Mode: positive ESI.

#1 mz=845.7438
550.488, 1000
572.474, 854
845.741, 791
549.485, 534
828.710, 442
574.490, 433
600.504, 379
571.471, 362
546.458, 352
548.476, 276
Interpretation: Unknown.

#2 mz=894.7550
894.744, 1000 C57H100NO6+ precursor
575.504, 934 C37H67O4+
573.487, 805 C37H65O4+
877.727, 357 C57H97O6+ (loss of NH3)
621.487, 336 C41H65O4+
597.485, 305 C39H65O4+
574.491, 182
287.234, 158
267.212, 152
313.273, 151 C19H37O3+
Interpretation: [M+NH4]+ of TG 54:7, C57H96O6 (rule-based lipid annotation).

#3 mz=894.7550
549.487, 1000 C35H65O4+
894.748, 451 C57H100NO6+ precursor
621.484, 174
877.725, 165 C57H97O6+ (loss of NH3)
311.240, 161
550.490, 151
623.502, 91 C41H67O4+
293.225, 79 C22H29+
826.691, 64 C52H92NO6+ (loss of C5H8)
81.069, 56 C6H9+
Interpretation: Level 3: TG 54:7 | C57H96O6 | [M+NH4]+. Only the total of carbons and double bonds is known.

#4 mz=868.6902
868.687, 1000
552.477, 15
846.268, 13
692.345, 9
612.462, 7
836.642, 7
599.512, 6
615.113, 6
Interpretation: Unknown.

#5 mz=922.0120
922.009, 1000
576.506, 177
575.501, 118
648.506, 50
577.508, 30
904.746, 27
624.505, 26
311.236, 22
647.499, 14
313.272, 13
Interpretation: No annotation.

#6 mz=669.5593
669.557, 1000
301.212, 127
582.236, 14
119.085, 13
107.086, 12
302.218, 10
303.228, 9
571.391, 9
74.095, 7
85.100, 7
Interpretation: No confident match or formula.

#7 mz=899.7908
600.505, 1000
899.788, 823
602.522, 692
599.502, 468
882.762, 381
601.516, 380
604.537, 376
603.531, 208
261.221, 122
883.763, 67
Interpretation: Unassigned.

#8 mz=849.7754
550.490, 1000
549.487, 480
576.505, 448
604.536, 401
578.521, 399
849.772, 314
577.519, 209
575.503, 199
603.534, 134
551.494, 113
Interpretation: No confident match or formula.

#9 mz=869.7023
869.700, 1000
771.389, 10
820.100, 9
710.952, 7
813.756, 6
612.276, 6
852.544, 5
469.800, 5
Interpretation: Unassigned.

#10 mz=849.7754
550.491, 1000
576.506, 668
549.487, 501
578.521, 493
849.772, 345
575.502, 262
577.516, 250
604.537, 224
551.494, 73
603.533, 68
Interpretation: Unassigned.

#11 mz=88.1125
46.066, 1000 C2H8N+ (loss of C3H6)
43.055, 539 C3H7+ (loss of C2H7N)
41.039, 395 C3H5+ (loss of C2H9N)
60.081, 146 C3H10N+ (loss of C2H4)
44.050, 131 C2H6N+ (loss of C3H8)
88.113, 116 C5H14N+ precursor
55.957, 50
55.935, 42
59.930, 32
72.937, 24
Interpretation: C5H14N+; most likely C5H13N as [M+H]+. No structure assigned. Class: Organonitrogen compounds. Confidence 0.89.
Chance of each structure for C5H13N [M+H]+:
  16% N-ethylpropan-1-amine, CCCNCC
  8% N,N-dimethylpropan-1-amine, CCCN(C)C
  4% N-ethylpropan-2-amine, CCNC(C)C
  3% methanidyl-methyl-propan-2-ylazanium, [CH2-][NH+](C)C(C)C
  69% none of these

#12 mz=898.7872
898.781, 1000 C57H104NO6+ precursor
601.516, 742 C39H69O4+
603.532, 611 C39H71O4+
599.503, 542 C39H67O4+
881.755, 530
597.487, 359 C39H65O4+
625.515, 354
577.516, 329
575.498, 256
261.220, 199 C18H29O+
Interpretation: The ion is C57H104NO6+. Class: Glycerolipids. Confidence 0.99.

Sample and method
Organism or sample type: Homo sapiens
Acquired on: 6545 Q-TOF LC/MS
Study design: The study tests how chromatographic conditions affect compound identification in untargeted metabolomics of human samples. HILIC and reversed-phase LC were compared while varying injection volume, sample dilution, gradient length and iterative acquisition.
Sample metadata: dose: 20 uL injection
Project: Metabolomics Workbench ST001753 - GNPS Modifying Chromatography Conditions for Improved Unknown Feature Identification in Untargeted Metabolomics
